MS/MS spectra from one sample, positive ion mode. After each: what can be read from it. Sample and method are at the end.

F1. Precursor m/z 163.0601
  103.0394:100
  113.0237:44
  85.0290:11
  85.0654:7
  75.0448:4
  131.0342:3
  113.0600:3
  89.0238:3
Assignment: Composition C6H11O5+; not identified further. tR 126 s.
Fragment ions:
- m/z 85.0290 C4H5O2+ (loss of C2H6O3)
- m/z 85.0654 C5H9O+ (loss of CH2O4)
- m/z 103.0394 C4H7O3+ (loss of C2H4O2)
- m/z 113.0237 C5H5O3+ (loss of CH6O2)

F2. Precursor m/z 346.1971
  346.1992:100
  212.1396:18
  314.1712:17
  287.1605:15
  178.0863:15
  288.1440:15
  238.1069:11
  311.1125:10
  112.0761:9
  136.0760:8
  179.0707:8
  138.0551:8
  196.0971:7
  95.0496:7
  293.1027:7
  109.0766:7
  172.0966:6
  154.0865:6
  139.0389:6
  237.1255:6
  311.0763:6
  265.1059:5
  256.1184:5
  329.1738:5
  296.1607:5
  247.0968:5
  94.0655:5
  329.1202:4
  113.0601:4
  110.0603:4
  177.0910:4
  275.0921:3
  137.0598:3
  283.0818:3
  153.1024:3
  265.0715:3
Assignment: Ion formula probably C15H28N3O6+. tR 127 s.
Fragment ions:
- m/z 94.0655 C6H8N+
- m/z 95.0496 C6H7O+
- m/z 109.0766 C6H9N2+
- m/z 110.0603 C6H8NO+
- m/z 112.0761 C6H10NO+
- m/z 113.0601 C6H9O2+
- m/z 136.0760 C8H10NO+
- m/z 137.0598 C8H9O2+
- m/z 138.0551 C7H8NO2+
- m/z 139.0389 C7H7O3+
- m/z 153.1024 C8H13N2O+ (loss of C7H15NO5)
- m/z 154.0865 C8H12NO2+ (loss of C7H16N2O4)
- m/z 172.0966 C8H14NO3+ (loss of C7H14N2O3)
- m/z 177.0910 C11H13O2+ (loss of C4H15N3O4)
- m/z 178.0863 C10H12NO2+ (loss of C5H16N2O4)
- m/z 179.0707 C10H11O3+ (loss of C5H17N3O3)
- m/z 196.0971 C10H14NO3+ (loss of C5H14N2O3)
- m/z 212.1396 C10H18N3O2+ (loss of C5H10O4)
- m/z 238.1069 C12H16NO4+ (loss of C3H12N2O2)
- m/z 256.1184 C12H18NO5+ (loss of C3H10N2O)
- m/z 287.1605 C13H23N2O5+ (loss of C2H5NO)
- m/z 288.1440 C13H22NO6+ (loss of C2H6N2)
- m/z 296.1607 C14H22N3O4+ (loss of CH6O2)
- m/z 314.1712 C14H24N3O5+ (loss of CH4O)
- m/z 346.1992 precursor

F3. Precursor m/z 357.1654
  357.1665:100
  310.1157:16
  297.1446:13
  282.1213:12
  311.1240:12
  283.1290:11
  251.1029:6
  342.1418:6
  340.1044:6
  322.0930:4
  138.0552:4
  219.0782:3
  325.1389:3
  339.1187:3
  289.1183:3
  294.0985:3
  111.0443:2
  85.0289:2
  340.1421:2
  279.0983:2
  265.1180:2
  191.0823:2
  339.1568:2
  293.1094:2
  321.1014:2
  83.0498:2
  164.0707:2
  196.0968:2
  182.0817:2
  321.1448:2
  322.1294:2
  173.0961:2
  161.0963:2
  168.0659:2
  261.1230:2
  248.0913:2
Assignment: Ion formula probably C16H25N2O7+. tR 128 s.
Fragment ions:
- m/z 83.0498 C5H7O+
- m/z 85.0289 C4H5O2+
- m/z 111.0443 C6H7O2+
- m/z 138.0552 C7H8NO2+
- m/z 161.0963 C11H13O+ (loss of C5H12N2O6)
- m/z 164.0707 C9H10NO2+ (loss of C7H15NO5)
- m/z 168.0659 C8H10NO3+ (loss of C8H15NO4)
- m/z 173.0961 C12H13O+ (loss of C4H12N2O6)
- m/z 182.0817 C9H12NO3+ (loss of C7H13NO4)
- m/z 191.0823 C10H11N2O2+ (loss of C6H14O5)
- m/z 196.0968 C10H14NO3+ (loss of C6H11NO4)
- m/z 248.0913 C13H14NO4+ (loss of C3H11NO3)
- m/z 251.1029 C12H15N2O4+ (loss of C4H10O3)
- m/z 261.1230 C14H17N2O3+ (loss of C2H8O4)
- m/z 265.1180 C13H17N2O4+ (loss of C3H8O3)
- m/z 279.0983 C13H15N2O5+ (loss of C3H10O2)
- m/z 282.1213 C13H18N2O5+•
- m/z 283.1290 C13H19N2O5+ (loss of C3H6O2)
- m/z 289.1183 C15H17N2O4+ (loss of CH8O3)
- m/z 294.0985 C14H16NO6+ (loss of C2H9NO)
- m/z 297.1446 C14H21N2O5+ (loss of C2H4O2)
- m/z 310.1157 C14H18N2O6+•
- m/z 311.1240 C14H19N2O6+ (loss of C2H6O)
- m/z 321.1448 C16H21N2O5+ (loss of 2 H2O)
- m/z 322.1294 C16H20NO6+ (loss of H2O + NH3)
- m/z 325.1389 C15H21N2O6+ (loss of CH4O)
- m/z 339.1568 C16H23N2O6+ (loss of H2O)
- m/z 342.1418 C15H22N2O7+•
- m/z 357.1665 precursor

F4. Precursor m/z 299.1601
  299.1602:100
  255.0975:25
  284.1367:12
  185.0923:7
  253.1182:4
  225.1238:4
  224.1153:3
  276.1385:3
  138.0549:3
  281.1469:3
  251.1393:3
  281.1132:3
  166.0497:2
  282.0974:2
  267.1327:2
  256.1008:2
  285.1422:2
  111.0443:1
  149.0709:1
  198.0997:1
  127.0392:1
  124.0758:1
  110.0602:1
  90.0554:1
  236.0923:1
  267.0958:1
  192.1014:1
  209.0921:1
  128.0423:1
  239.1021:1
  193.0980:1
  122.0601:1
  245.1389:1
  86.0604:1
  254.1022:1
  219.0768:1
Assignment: C14H23N2O5+; most likely C14H22N2O5 as [M+H]+. No structure assigned. tR 129 s.
Fragment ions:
- m/z 86.0604 C4H8NO+
- m/z 90.0554 C3H8NO2+
- m/z 110.0602 C6H8NO+ (loss of C8H15NO4)
- m/z 111.0443 C6H7O2+ (loss of C8H16N2O3)
- m/z 122.0601 C7H8NO+ (loss of C7H15NO4)
- m/z 124.0758 C7H10NO+ (loss of C7H13NO4)
- m/z 127.0392 C6H7O3+ (loss of C8H16N2O2)
- m/z 138.0549 C7H8NO2+ (loss of C7H15NO3)
- m/z 149.0709 C8H9N2O+ (loss of C6H14O4)
- m/z 166.0497 C8H8NO3+ (loss of C6H15NO2)
- m/z 185.0923 C8H13N2O3+ (loss of C6H10O2)
- m/z 192.1014 C11H14NO2+ (loss of C3H9NO3)
- m/z 193.0980 C10H13N2O2+ (loss of C4H10O3)
- m/z 209.0921 C10H13N2O3+ (loss of C4H10O2)
- m/z 224.1153 C11H16N2O3+•
- m/z 225.1238 C11H17N2O3+ (loss of C3H6O2)
- m/z 236.0923 C12H14NO4+ (loss of C2H9NO)
- m/z 239.1021 C11H15N2O4+ (loss of C3H8O)
- m/z 245.1389 C12H21O5+ (loss of C2H2N2)
- m/z 251.1393 C13H19N2O3+ (loss of CH4O2)
- m/z 253.1182 C12H17N2O4+ (loss of C2H6O)
- m/z 254.1022 C12H16NO5+ (loss of C2H7N)
- m/z 255.0975 C11H15N2O5+ (loss of C3H8)
- m/z 284.1367 C13H20N2O5+•
- m/z 299.1602 precursor

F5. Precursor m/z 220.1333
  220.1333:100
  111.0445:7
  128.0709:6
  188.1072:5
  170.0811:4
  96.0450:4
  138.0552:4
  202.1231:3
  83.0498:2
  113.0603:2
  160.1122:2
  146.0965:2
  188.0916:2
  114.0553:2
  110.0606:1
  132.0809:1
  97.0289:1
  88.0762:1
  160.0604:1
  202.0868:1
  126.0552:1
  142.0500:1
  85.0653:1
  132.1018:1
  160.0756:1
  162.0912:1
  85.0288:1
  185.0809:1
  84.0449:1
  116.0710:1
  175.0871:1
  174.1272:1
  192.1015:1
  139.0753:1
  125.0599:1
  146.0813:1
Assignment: Composition C13H18NO2+; not identified further. tR 129 s.
Fragment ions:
- m/z 83.0498 C5H7O+ (loss of C8H11NO)
- m/z 84.0449 C4H6NO+ (loss of C9H12O)
- m/z 85.0288 C4H5O2+ (loss of C9H13N)
- m/z 85.0653 C5H9O+ (loss of C8H9NO)
- m/z 88.0762 C4H10NO+ (loss of C9H8O)
- m/z 96.0450 C5H6NO+ (loss of C8H12O)
- m/z 97.0289 C5H5O2+ (loss of C8H13N)
- m/z 110.0606 C6H8NO+ (loss of C7H10O)
- m/z 111.0445 C6H7O2+ (loss of C7H11N)
- m/z 113.0603 C6H9O2+ (loss of C7H9N)
- m/z 114.0553 C5H8NO2+ (loss of C8H10)
- m/z 116.0710 C5H10NO2+ (loss of C8H8)
- m/z 125.0599 C7H9O2+ (loss of C6H9N)
- m/z 126.0552 C6H8NO2+ (loss of C7H10)
- m/z 128.0709 C6H10NO2+ (loss of C7H8)
- m/z 132.0809 C9H10N+ (loss of C4H8O2)
- m/z 132.1018 C6H14NO2+ (loss of C7H4)
- m/z 138.0552 C7H8NO2+ (loss of C6H10)
- m/z 139.0753 C8H11O2+ (loss of C5H7N)
- m/z 146.0965 C10H12N+ (loss of C3H6O2)
- m/z 160.0756 C10H10NO+ (loss of C3H8O)
- m/z 160.1122 C11H14N+ (loss of C2H4O2)
- m/z 162.0912 C10H12NO+ (loss of C3H6O)
- m/z 174.1272 C12H16N+ (loss of CH2O2)
- m/z 188.1072 C12H14NO+ (loss of CH4O)
- m/z 192.1015 C11H14NO2+ (loss of C2H4)
- m/z 202.1231 C13H16NO+ (loss of H2O)
- m/z 220.1333 precursor

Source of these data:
Source given for the study: environmental samples
Acquired on: Q Exactive
Setting: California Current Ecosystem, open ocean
Material: seawater dissolved organic matter
Extract: solid-phase extraction, PPL cartridge
Study: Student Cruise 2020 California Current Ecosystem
